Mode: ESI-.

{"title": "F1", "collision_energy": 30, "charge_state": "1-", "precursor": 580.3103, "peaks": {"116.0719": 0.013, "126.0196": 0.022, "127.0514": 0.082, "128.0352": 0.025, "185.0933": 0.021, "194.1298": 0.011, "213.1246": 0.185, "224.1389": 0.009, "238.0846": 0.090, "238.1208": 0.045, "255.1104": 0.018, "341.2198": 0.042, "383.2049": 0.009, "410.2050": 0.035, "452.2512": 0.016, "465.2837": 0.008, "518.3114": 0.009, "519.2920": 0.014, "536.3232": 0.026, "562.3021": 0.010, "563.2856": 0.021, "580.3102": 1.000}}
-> Composition C26H42N7O8-; not identified further. Likely class: Polypeptides. Estimated probability 0.98. Elutes at 2.9 min.

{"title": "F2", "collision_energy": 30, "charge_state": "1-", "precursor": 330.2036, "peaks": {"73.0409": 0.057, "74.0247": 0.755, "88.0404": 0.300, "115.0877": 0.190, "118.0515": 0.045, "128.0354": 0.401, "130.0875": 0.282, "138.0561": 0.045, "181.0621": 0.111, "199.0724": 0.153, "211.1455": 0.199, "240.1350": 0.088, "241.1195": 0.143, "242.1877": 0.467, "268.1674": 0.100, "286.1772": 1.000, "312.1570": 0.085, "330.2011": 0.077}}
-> C15H28N3O5-; most likely C15H29N3O5 as [M-H]-. No structure assigned. Estimated probability 0.95. Elutes at 3.0 min.

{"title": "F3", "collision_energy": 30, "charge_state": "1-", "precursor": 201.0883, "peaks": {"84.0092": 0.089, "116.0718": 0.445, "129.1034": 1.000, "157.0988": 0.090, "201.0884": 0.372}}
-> Composition C8H13N2O4-; not identified further. Likely class: Carboxylic acids and derivatives. Estimated probability 1.00. Elutes at 2.9 min.

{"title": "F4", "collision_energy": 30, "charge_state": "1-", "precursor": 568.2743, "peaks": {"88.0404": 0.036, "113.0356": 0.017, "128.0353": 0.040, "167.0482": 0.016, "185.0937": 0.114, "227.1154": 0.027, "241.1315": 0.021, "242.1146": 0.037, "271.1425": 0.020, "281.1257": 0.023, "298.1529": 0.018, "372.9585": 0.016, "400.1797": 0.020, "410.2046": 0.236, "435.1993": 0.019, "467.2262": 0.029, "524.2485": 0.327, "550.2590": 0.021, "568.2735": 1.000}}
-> C24H38N7O9-; most likely C24H39N7O9 as [M-H]-. No structure assigned. Likely class: Polypeptides. Estimated probability 0.97. Elutes at 2.9 min.

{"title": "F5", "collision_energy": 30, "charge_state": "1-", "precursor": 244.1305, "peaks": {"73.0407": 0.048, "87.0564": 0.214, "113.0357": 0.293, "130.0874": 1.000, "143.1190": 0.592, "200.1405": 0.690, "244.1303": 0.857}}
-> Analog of Gly-Gly-Gly (NCC(=O)NCC(=O)NCC(=O)O); mass difference +56.0626, +C4H8. 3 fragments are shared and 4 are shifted. So [M-H]- of C10H19N3O4. The formula is firmer than the structure. Elutes at 3.0 min.

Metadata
Species: Lacticaseibacillus casei
Acquired on: Thermo Orbitrap Exploris 120
Study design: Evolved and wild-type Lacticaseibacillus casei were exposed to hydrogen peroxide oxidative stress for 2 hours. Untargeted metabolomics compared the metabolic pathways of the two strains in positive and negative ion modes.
Sample metadata: material: bacterial cells; time: 2 hours; treatment: hydrogen peroxide oxidative stress; dose: 1.5 mM; method: negative ion mode, reversed phase; medium: MRS; genotype: wild type
Dataset: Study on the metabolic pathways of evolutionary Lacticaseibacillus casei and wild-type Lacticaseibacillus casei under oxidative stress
